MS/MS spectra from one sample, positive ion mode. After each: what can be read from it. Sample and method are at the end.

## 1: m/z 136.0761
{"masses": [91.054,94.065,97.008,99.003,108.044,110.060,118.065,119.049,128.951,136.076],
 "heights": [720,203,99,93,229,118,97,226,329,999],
 "label": ["C7H7+","C6H8N+","","","C6H6NO+","C6H8NO+","C8H8N+","C8H7O+","","precursor"]}
Result: Ion formula C8H10NO+; adduct and structure open. Possibly formed in the source. RT 0.3 min.

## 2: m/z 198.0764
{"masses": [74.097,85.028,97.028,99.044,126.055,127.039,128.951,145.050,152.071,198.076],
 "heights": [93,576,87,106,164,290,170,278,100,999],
 "label": ["","C4H5O2+","C5H5O2+","C5H7O2+","C6H8NO2+","C6H7O3+","","C6H9O4+","C8H10NO2+","precursor"]}
Result: C9H12NO4+ fits the precursor and fragments; [M+H]+ of C9H11NO4. Structure not assigned. RT 0.4 min.

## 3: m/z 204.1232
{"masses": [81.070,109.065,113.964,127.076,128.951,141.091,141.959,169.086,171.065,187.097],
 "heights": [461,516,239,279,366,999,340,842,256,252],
 "label": ["C6H9+","C7H9O+","","C7H11O2+","","C8H13O2+","","C9H13O3+","","C9H15O4+"]}
Result: Likely formula C9H14O4 ([M+NH4]+, ion C9H18NO4+). RT 0.5 min.

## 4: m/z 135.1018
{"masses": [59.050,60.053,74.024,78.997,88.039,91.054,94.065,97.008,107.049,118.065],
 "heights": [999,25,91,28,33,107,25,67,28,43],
 "label": ["C3H7O+","","","","","","","","",""]}
Result: Likely formula C6H14O3 ([M+H]+, ion C6H15O3+). RT 0.5 min.

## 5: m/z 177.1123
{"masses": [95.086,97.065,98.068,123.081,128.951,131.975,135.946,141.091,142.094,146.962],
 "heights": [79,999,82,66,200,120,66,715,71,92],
 "label": ["C7H11+","C6H9O+","","C8H11O+","","","","C8H13O2+","",""]}
Result: Likely formula C8H16O4 ([M+H]+, ion C8H17O4+). RT 0.6 min.
Structure candidates for C8H16O4 [M+H]+, most likely first: CC(O)C1(O)CCC(O)OC1C (in silico), p=18%; 2,3-Dihydropyrenophorolic acid, CC(O)CCC(O)CCC(=O)O, p=4%; not listed, p=78%

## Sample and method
Organism or sample type: Homo sapiens
Instrument: Q Exactive
Preparation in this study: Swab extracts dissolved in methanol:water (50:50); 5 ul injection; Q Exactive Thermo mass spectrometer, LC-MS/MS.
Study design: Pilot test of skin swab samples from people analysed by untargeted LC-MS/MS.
Sample metadata: method: Q Exactive, LC-MS/MS; extract: methanol:water (50:50); material: skin swab
Dataset: CMI Loreal pilot swab samples test
